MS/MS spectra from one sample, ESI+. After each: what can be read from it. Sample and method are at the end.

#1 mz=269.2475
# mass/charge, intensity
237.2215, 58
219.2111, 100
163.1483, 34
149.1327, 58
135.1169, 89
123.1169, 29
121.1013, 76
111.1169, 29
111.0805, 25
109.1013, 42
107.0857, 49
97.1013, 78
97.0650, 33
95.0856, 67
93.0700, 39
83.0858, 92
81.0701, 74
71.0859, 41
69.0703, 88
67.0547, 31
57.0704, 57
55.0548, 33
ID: Ion formula C17H33O2+; adduct and structure open. Eluted at 336 s.
Peaks:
  55.0548: C4H7+
  57.0704: C4H9+
  67.0547: C5H7+
  69.0703: C5H9+
  71.0859: C5H11+
  81.0701: C6H9+
  83.0858: C6H11+
  93.0700: C7H9+
  95.0856: C7H11+
  97.0650: C6H9O+
  97.1013: C7H13+
  107.0857: C8H11+
  109.1013: C8H13+
  111.0805: C7H11O+
  111.1169: C8H15+
  123.1169: C9H15+
  219.2111: C16H27+ (CH6O2 lost)
  237.2215: C16H29O+ (CH4O lost)
Possible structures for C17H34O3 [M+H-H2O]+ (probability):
  0.07 methyl 7-hydroxyhexadecanoate, CCCCCCCCCC(O)CCCCCC(=O)OC
  0.07 methyl 10-hydroxyhexadecanoate, CCCCCCC(O)CCCCCCCCC(=O)OC
  0.06 methyl 8-hydroxyhexadecanoate, CCCCCCCCC(O)CCCCCCC(=O)OC
  0.05 methyl 6-hydroxyhexadecanoate, CCCCCCCCCCC(O)CCCCC(=O)OC
  0.03 methyl 9-hydroxyhexadecanoate, CCCCCCCC(O)CCCCCCCC(=O)OC
  0.72 not listed

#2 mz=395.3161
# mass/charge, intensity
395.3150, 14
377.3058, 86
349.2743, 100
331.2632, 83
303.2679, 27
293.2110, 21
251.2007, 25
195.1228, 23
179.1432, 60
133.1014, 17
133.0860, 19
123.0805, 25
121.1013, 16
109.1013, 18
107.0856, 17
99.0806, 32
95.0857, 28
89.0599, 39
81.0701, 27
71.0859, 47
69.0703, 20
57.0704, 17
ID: Ion formula C24H43O4+; adduct and structure open. Eluted at 337 s.
Peaks:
  57.0704: C4H9+
  69.0703: C5H9+
  71.0859: C5H11+
  81.0701: C6H9+
  95.0857: C7H11+
  99.0806: C6H11O+
  107.0856: C8H11+
  109.1013: C8H13+
  179.1432: C12H19O+
  251.2007: C16H27O2+
  293.2110: C18H29O3+
  303.2679: C21H35O+ (C3H8O3 lost)
  331.2632: C22H35O2+ (C2H8O2 lost)
  349.2743: C22H37O3+ (C2H6O lost)
  377.3058: C24H41O3+ (H2O lost)
  395.3150: precursor

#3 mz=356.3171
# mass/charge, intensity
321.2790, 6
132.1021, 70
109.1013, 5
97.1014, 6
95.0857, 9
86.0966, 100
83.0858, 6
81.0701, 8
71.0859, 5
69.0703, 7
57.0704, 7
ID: [M+H]+ of C21H41NO3; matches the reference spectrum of CCCCCCCCCCCCCCC(=O)NC(CC(C)C)C(=O)O. Chain, branch and double-bond positions are not determined. Eluted at 338 s.
Peaks:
  57.0704: C4H9+
  69.0703: C5H9+
  71.0859: C5H11+
  81.0701: C6H9+
  83.0858: C6H11+
  86.0966: C5H12N+
  95.0857: C7H11+
  97.1014: C7H13+
  109.1013: C8H13+
  132.1021: C6H14NO2+

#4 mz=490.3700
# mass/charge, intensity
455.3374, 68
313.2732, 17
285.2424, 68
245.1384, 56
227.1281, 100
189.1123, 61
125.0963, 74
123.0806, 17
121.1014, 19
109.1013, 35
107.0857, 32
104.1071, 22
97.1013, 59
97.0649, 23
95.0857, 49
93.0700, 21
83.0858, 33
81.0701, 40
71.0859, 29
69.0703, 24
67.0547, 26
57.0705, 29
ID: Ion formula C26H52NO7+; adduct and structure open. Likely class: Glycerolipids. Eluted at 338 s.
Peaks:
  57.0705: C4H9+
  67.0547: C5H7+
  69.0703: C5H9+
  71.0859: C5H11+
  81.0701: C6H9+
  83.0858: C6H11+
  93.0700: C7H9+
  95.0857: C7H11+
  97.0649: C6H9O+
  97.1013: C7H13+
  107.0857: C8H11+
  109.1013: C8H13+
  189.1123: C9H17O4+
  227.1281: C12H19O4+
  245.1384: C12H21O5+
  285.2424: C17H33O3+
  313.2732: C19H37O3+
  455.3374: C26H47O6+ (H2O + NH3 lost)

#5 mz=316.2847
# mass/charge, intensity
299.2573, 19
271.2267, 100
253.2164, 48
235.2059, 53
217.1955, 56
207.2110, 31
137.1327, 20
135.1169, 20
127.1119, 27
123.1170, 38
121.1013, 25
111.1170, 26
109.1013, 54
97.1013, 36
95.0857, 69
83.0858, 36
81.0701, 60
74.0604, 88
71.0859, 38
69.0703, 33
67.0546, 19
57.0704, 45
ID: Ion formula C18H38NO3+; adduct and structure open. Eluted at 339 s.
Peaks:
  57.0704: C4H9+
  67.0546: C5H7+
  69.0703: C5H9+
  71.0859: C5H11+
  81.0701: C6H9+
  83.0858: C6H11+
  95.0857: C7H11+
  97.1013: C7H13+
  109.1013: C8H13+
  111.1170: C8H15+
  123.1170: C9H15+
  127.1119: C8H15O+
  137.1327: C10H17+
  207.2110: C15H27+
  217.1955: C16H25+ (C2H13NO3 lost)
  235.2059: C16H27O+ (C2H11NO2 lost)
  253.2164: C16H29O2+ (C2H9NO lost)
  271.2267: C16H31O3+ (C2H7N lost)
  299.2573: C18H35O3+ (NH3 lost)

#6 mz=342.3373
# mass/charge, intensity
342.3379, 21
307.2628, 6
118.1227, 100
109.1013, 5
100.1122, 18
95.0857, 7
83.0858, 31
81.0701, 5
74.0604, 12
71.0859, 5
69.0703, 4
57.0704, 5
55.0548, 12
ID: Ion C21H44NO2+, likely [M+H]+ of C21H43NO2; structure open. Eluted at 339 s.
Peaks:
  55.0548: C4H7+
  57.0704: C4H9+
  69.0703: C5H9+
  71.0859: C5H11+
  74.0604: C3H8NO+
  81.0701: C6H9+
  83.0858: C6H11+
  95.0857: C7H11+
  100.1122: C6H14N+
  109.1013: C8H13+
  118.1227: C6H16NO+
  342.3379: precursor

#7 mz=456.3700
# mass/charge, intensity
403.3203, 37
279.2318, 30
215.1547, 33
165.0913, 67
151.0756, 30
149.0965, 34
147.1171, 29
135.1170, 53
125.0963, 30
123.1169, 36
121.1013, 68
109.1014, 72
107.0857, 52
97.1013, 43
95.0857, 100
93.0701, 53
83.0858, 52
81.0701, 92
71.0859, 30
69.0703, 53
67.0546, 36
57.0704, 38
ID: Ion C26H50NO5+, likely [M+NH4]+ of C26H46O5; structure open. Eluted at 340 s.
Peaks:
  57.0704: C4H9+
  67.0546: C5H7+
  69.0703: C5H9+
  71.0859: C5H11+
  81.0701: C6H9+
  83.0858: C6H11+
  93.0701: C7H9+
  95.0857: C7H11+
  97.1013: C7H13+
  107.0857: C8H11+
  109.1014: C8H13+
  123.1169: C9H15+
  147.1171: C11H15+
  149.0965: C10H13O+
  151.0756: C9H11O2+
  165.0913: C10H13O2+
  279.2318: C18H31O2+
  403.3203: C26H43O3+ (2 H2O + NH3 lost)

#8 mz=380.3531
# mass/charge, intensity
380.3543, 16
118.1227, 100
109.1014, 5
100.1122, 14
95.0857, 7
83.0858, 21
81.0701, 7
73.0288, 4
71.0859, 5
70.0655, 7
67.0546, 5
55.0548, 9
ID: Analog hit: NAE 18:2 | [M+H]+ | delta +56.0626 | +C4H8. That gives C24H45NO2 ([M+H]+). Suggests C4H8 more (longer chain). The formula is firmer than the structure. Eluted at 341 s.
Peaks:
  55.0548: C4H7+
  67.0546: C5H7+
  71.0859: C5H11+
  81.0701: C6H9+
  83.0858: C6H11+
  95.0857: C7H11+
  109.1014: C8H13+
  118.1227: C6H16NO+
  380.3543: precursor

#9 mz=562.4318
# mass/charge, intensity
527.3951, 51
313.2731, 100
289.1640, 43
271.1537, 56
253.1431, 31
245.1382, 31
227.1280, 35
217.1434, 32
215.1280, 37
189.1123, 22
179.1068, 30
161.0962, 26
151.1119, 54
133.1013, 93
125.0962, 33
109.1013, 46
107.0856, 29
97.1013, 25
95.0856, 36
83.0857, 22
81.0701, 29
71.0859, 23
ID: Ion C30H60NO8+, likely [M+NH4]+ of C30H56O8; structure open. Eluted at 343 s.
Peaks:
  71.0859: C5H11+
  81.0701: C6H9+
  83.0857: C6H11+
  95.0856: C7H11+
  97.1013: C7H13+
  107.0856: C8H11+
  109.1013: C8H13+
  151.1119: C10H15O+
  161.0962: C11H13O+
  179.1068: C11H15O2+
  189.1123: C9H17O4+
  215.1280: C11H19O4+
  217.1434: C11H21O4+
  227.1280: C12H19O4+
  245.1382: C12H21O5+
  253.1431: C14H21O4+
  271.1537: C14H23O5+
  289.1640: C14H25O6+
  313.2731: C19H37O3+
  527.3951: C30H55O7+ (H2O + NH3 lost)

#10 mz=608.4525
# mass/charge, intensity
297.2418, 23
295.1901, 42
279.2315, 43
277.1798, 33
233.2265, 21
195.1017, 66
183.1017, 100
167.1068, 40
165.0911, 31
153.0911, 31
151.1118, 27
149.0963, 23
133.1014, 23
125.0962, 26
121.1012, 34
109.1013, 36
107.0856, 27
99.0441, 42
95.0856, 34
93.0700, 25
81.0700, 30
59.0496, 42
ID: Ion C35H62NO7+, likely [M+NH4]+ of C35H58O7; structure open. Eluted at 345 s.
Peaks:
  59.0496: C3H7O+
  81.0700: C6H9+
  93.0700: C7H9+
  95.0856: C7H11+
  99.0441: C5H7O2+
  107.0856: C8H11+
  109.1013: C8H13+
  149.0963: C10H13O+
  151.1118: C10H15O+
  153.0911: C9H13O2+
  165.0911: C10H13O2+
  167.1068: C10H15O2+
  183.1017: C10H15O3+
  195.1017: C11H15O3+
  233.2265: C17H29+
  277.1798: C17H25O3+
  279.2315: C18H31O2+
  295.1901: C17H27O4+
  297.2418: C18H33O3+

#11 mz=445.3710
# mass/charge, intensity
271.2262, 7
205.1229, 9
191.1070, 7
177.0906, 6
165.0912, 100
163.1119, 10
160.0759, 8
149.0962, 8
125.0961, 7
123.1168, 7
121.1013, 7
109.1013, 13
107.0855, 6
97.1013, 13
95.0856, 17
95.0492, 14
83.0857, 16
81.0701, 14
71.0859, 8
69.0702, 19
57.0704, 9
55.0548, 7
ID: Ion formula C29H49O3+; adduct and structure open. Eluted at 346 s.
Peaks:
  55.0548: C4H7+
  57.0704: C4H9+
  69.0702: C5H9+
  71.0859: C5H11+
  81.0701: C6H9+
  83.0857: C6H11+
  95.0492: C6H7O+
  95.0856: C7H11+
  97.1013: C7H13+
  107.0855: C8H11+
  109.1013: C8H13+
  123.1168: C9H15+
  149.0962: C10H13O+
  163.1119: C11H15O+
  165.0912: C10H13O2+
  177.0906: C11H13O2+
  191.1070: C12H15O2+
  205.1229: C13H17O2+
  271.2262: C16H31O3+

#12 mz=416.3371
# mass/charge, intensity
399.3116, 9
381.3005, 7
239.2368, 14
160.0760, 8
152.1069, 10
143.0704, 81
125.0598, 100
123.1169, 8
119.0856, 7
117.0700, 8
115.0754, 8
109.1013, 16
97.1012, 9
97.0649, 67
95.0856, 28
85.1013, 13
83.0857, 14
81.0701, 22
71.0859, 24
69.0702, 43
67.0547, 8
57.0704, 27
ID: Ion formula C23H46NO5+; adduct and structure open. Eluted at 347 s.
Peaks:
  57.0704: C4H9+
  67.0547: C5H7+
  69.0702: C5H9+
  71.0859: C5H11+
  81.0701: C6H9+
  83.0857: C6H11+
  85.1013: C6H13+
  95.0856: C7H11+
  97.0649: C6H9O+
  97.1012: C7H13+
  109.1013: C8H13+
  115.0754: C6H11O2+
  117.0700: C9H9+
  119.0856: C9H11+
  123.1169: C9H15+
  125.0598: C7H9O2+
  143.0704: C7H11O3+
  152.1069: C9H14NO+
  160.0760: C10H10NO+
  239.2368: C16H31O+
  381.3005: C23H41O4+ (H2O + NH3 lost)
  399.3116: C23H43O5+ (NH3 lost)

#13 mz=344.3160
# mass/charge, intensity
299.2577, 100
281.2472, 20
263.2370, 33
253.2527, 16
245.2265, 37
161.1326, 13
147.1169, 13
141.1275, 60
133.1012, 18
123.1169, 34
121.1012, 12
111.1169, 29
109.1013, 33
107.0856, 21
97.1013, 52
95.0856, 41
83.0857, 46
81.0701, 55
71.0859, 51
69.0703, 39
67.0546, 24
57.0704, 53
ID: Ion formula C20H42NO3+; adduct and structure open. Eluted at 347 s.
Peaks:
  57.0704: C4H9+
  67.0546: C5H7+
  69.0703: C5H9+
  71.0859: C5H11+
  81.0701: C6H9+
  83.0857: C6H11+
  95.0856: C7H11+
  97.1013: C7H13+
  107.0856: C8H11+
  109.1013: C8H13+
  111.1169: C8H15+
  123.1169: C9H15+
  141.1275: C9H17O+
  147.1169: C11H15+
  161.1326: C12H17+
  245.2265: C18H29+ (C2H13NO3 lost)
  253.2527: C17H33O+ (C3H9NO2 lost)
  263.2370: C18H31O+ (C2H11NO2 lost)
  281.2472: C18H33O2+ (C2H9NO lost)
  299.2577: C18H35O3+ (C2H7N lost)

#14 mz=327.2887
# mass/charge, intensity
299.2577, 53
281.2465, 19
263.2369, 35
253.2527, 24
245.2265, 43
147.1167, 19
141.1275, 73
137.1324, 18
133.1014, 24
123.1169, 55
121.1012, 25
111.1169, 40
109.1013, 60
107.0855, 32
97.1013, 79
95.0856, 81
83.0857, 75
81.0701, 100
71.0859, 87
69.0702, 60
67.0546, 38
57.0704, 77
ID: Ion formula C20H39O3+; adduct and structure open. Eluted at 349 s.
Peaks:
  57.0704: C4H9+
  67.0546: C5H7+
  69.0702: C5H9+
  71.0859: C5H11+
  81.0701: C6H9+
  83.0857: C6H11+
  95.0856: C7H11+
  97.1013: C7H13+
  107.0855: C8H11+
  109.1013: C8H13+
  111.1169: C8H15+
  123.1169: C9H15+
  137.1324: C10H17+
  141.1275: C9H17O+
  147.1167: C11H15+
  245.2265: C18H29+ (C2H10O3 lost)
  253.2527: C17H33O+ (C3H6O2 lost)
  263.2369: C18H31O+ (C2H8O2 lost)
  281.2465: C18H33O2+ (C2H6O lost)
  299.2577: C18H35O3+ (C2H4 lost)

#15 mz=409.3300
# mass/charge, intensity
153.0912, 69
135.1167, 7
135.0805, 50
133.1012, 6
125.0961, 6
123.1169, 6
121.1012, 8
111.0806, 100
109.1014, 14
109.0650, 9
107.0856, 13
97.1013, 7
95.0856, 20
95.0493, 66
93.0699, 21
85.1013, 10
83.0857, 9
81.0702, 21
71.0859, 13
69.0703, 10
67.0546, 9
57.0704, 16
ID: Ion formula C25H45O4+; adduct and structure open. Eluted at 351 s.
Peaks:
  57.0704: C4H9+
  67.0546: C5H7+
  69.0703: C5H9+
  71.0859: C5H11+
  81.0702: C6H9+
  83.0857: C6H11+
  85.1013: C6H13+
  93.0699: C7H9+
  95.0493: C6H7O+
  95.0856: C7H11+
  97.1013: C7H13+
  107.0856: C8H11+
  109.0650: C7H9O+
  109.1014: C8H13+
  111.0806: C7H11O+
  123.1169: C9H15+
  135.0805: C9H11O+
  153.0912: C9H13O2+

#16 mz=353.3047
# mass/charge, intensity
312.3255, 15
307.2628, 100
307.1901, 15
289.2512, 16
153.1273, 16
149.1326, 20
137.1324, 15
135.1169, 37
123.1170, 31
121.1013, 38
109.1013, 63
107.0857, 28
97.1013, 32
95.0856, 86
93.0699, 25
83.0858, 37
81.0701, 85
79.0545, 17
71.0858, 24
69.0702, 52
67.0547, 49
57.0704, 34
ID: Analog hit: FA 18:2;O | [M+H]+ | delta +56.0626 | +C4H8. That gives C22H40O3 ([M+H]+). Reads as C4H8 more (longer chain). Treat the relationship as a lead only. Eluted at 353 s.
Peaks:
  57.0704: C4H9+
  67.0547: C5H7+
  69.0702: C5H9+
  71.0858: C5H11+
  79.0545: C6H7+
  81.0701: C6H9+
  83.0858: C6H11+
  93.0699: C7H9+
  95.0856: C7H11+
  97.1013: C7H13+
  107.0857: C8H11+
  109.1013: C8H13+
  123.1170: C9H15+
  137.1324: C10H17+
  149.1326: C11H17+
  153.1273: C10H17O+

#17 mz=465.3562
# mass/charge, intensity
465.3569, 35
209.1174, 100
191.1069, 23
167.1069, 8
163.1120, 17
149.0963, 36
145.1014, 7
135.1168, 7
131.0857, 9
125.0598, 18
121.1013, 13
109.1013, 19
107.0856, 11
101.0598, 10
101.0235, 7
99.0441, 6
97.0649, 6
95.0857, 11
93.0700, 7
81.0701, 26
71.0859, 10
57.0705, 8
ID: Best ion formula, uncertain: C28H49O5+. Possibly formed in the source. Eluted at 354 s.
Peaks:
  57.0705: C4H9+
  71.0859: C5H11+
  81.0701: C6H9+
  93.0700: C7H9+
  95.0857: C7H11+
  97.0649: C6H9O+
  99.0441: C5H7O2+
  101.0235: C4H5O3+
  101.0598: C5H9O2+
  107.0856: C8H11+
  109.1013: C8H13+
  125.0598: C7H9O2+
  131.0857: C10H11+
  145.1014: C11H13+
  149.0963: C10H13O+
  163.1120: C11H15O+
  167.1069: C10H15O2+
  191.1069: C12H15O2+
  209.1174: C12H17O3+
  465.3569: precursor

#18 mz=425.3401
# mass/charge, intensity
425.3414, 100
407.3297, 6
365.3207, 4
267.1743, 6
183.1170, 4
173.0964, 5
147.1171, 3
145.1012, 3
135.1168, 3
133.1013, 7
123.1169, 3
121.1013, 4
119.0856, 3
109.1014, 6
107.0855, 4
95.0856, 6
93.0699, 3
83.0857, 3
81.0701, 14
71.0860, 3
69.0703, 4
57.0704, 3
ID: Ion formula C29H45O2+; adduct and structure open. Eluted at 354 s.
Peaks:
  57.0704: C4H9+
  69.0703: C5H9+
  71.0860: C5H11+
  81.0701: C6H9+
  83.0857: C6H11+
  93.0699: C7H9+
  95.0856: C7H11+
  107.0855: C8H11+
  109.1014: C8H13+
  119.0856: C9H11+
  123.1169: C9H15+
  145.1012: C11H13+
  147.1171: C11H15+
  173.0964: C12H13O+
  183.1170: C14H15+
  267.1743: C19H23O+
  365.3207: C27H41+ (C2H4O2 lost)
  407.3297: C29H43O+ (H2O lost)
  425.3414: precursor

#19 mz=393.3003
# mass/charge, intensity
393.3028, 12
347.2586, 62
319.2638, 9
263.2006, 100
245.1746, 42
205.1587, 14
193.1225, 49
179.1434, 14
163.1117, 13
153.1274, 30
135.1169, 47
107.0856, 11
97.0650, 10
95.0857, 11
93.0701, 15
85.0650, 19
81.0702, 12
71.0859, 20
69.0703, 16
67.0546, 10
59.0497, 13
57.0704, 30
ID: Best ion formula, uncertain: C24H41O4+. Eluted at 357 s.
Peaks:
  57.0704: C4H9+
  59.0497: C3H7O+
  67.0546: C5H7+
  69.0703: C5H9+
  71.0859: C5H11+
  81.0702: C6H9+
  85.0650: C5H9O+
  93.0701: C7H9+
  95.0857: C7H11+
  97.0650: C6H9O+
  107.0856: C8H11+
  153.1274: C10H17O+
  163.1117: C11H15O+
  179.1434: C12H19O+
  193.1225: C12H17O2+
  205.1587: C14H21O+
  245.1746: C13H25O4+
  263.2006: C17H27O2+
  319.2638: C21H35O2+ (C3H6O2 lost)
  347.2586: C22H35O3+ (C2H6O lost)
  393.3028: precursor

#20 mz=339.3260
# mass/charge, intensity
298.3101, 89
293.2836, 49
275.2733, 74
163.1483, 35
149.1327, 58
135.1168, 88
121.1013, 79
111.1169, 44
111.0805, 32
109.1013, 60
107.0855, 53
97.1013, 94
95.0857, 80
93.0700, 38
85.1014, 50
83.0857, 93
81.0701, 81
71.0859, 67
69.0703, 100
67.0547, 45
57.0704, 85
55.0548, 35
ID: C22H42O2, seen as [M+H]+: FA 22:1. The chain is known only by its carbons and double bonds. Eluted at 357 s.
Peaks:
  55.0548: C4H7+
  57.0704: C4H9+
  67.0547: C5H7+
  69.0703: C5H9+
  71.0859: C5H11+
  81.0701: C6H9+
  83.0857: C6H11+
  85.1014: C6H13+
  93.0700: C7H9+
  95.0857: C7H11+
  97.1013: C7H13+
  107.0855: C8H11+
  109.1013: C8H13+
  111.0805: C7H11O+
  111.1169: C8H15+
  149.1327: C11H17+
  163.1483: C12H19+

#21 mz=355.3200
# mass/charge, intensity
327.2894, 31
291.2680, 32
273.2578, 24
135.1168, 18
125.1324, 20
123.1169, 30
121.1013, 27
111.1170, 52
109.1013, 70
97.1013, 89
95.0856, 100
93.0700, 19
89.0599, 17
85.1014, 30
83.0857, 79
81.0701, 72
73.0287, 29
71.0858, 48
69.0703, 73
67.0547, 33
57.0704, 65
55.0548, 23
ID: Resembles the [M+H]+ spectrum of FA 22:1 (m/z 339.3258); the precursor differs by +O. That gives C22H42O3 ([M+H]+). Most simply an extra oxygen (hydroxylated or oxidized form), position undetermined. The scaffold is a hypothesis. Eluted at 357 s.
Peaks:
  55.0548: C4H7+
  57.0704: C4H9+
  67.0547: C5H7+
  69.0703: C5H9+
  71.0858: C5H11+
  73.0287: C3H5O2+
  81.0701: C6H9+
  83.0857: C6H11+
  85.1014: C6H13+
  93.0700: C7H9+
  95.0856: C7H11+
  97.1013: C7H13+
  109.1013: C8H13+
  111.1170: C8H15+
  123.1169: C9H15+
  125.1324: C9H17+

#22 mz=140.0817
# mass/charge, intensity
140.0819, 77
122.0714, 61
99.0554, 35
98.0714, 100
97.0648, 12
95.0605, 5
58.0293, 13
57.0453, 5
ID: Ion formula C6H10N3O+; adduct and structure open. Likely class: Organonitrogen compounds. Eluted at 358 s.
Peaks:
  57.0453: C2H5N2+ (C4H5NO lost)
  58.0293: C2H4NO+ (C4H6N2 lost)
  95.0605: C5H7N2+ (CH3NO lost)
  98.0714: C4H8N3+ (C2H2O lost)
  99.0554: C4H7N2O+ (C2H3N lost)
  122.0714: C6H8N3+ (H2O lost)
  140.0819: precursor

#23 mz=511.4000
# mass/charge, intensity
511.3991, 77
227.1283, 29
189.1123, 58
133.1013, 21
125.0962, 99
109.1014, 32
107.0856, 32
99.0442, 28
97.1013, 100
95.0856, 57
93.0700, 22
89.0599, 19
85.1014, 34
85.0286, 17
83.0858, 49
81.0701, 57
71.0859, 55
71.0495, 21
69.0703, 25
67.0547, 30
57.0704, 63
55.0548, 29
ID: Best ion formula, uncertain: C30H55O6+. Eluted at 358 s.
Peaks:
  55.0548: C4H7+
  57.0704: C4H9+
  67.0547: C5H7+
  69.0703: C5H9+
  71.0495: C4H7O+
  71.0859: C5H11+
  81.0701: C6H9+
  83.0858: C6H11+
  85.0286: C4H5O2+
  85.1014: C6H13+
  93.0700: C7H9+
  95.0856: C7H11+
  97.1013: C7H13+
  99.0442: C5H7O2+
  107.0856: C8H11+
  109.1014: C8H13+
  189.1123: C9H17O4+
  227.1283: C12H19O4+
  511.3991: precursor

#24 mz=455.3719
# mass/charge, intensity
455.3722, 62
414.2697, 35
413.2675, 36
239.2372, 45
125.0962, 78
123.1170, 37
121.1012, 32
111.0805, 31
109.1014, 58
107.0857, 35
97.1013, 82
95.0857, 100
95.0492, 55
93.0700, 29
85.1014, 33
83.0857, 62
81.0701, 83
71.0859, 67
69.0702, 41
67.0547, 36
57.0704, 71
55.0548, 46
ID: Level 3: related to MG 24:1, with +O -H2 (+13.9793 Da). Formula C27H50O5, [M+H]+. The link is tentative. Eluted at 359 s.
Peaks:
  55.0548: C4H7+
  57.0704: C4H9+
  67.0547: C5H7+
  69.0702: C5H9+
  71.0859: C5H11+
  81.0701: C6H9+
  83.0857: C6H11+
  85.1014: C6H13+
  93.0700: C7H9+
  95.0492: C6H7O+
  95.0857: C7H11+
  97.1013: C7H13+
  107.0857: C8H11+
  109.1014: C8H13+
  111.0805: C7H11O+
  123.1170: C9H15+
  455.3722: precursor

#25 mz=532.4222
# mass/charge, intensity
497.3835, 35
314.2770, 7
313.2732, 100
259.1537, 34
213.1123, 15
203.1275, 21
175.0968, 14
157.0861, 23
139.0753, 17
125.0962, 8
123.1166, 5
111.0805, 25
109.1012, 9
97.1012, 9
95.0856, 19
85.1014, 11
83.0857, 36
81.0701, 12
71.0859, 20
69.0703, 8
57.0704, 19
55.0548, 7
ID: Best ion formula, uncertain: C29H58NO7+. Eluted at 361 s.
Peaks:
  55.0548: C4H7+
  57.0704: C4H9+
  69.0703: C5H9+
  71.0859: C5H11+
  81.0701: C6H9+
  83.0857: C6H11+
  85.1014: C6H13+
  95.0856: C7H11+
  97.1012: C7H13+
  109.1012: C8H13+
  111.0805: C7H11O+
  123.1166: C9H15+
  139.0753: C8H11O2+
  157.0861: C8H13O3+
  175.0968: C8H15O4+
  203.1275: C10H19O4+
  213.1123: C11H17O4+
  259.1537: C13H23O5+
  313.2732: C19H37O3+
  497.3835: C29H53O6+ (H2O + NH3 lost)

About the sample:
Organism or sample type: Homo sapiens
Acquired on: Q Exactive
Preparation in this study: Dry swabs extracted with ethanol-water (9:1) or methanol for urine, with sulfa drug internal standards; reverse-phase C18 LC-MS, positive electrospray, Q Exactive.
Clinical group: healthy
Method: C18 positive ESI, Q Exactive
Extract: ethanol-water (9:1)
Material: feces
Dataset: Amerindians UrbanizationGradient
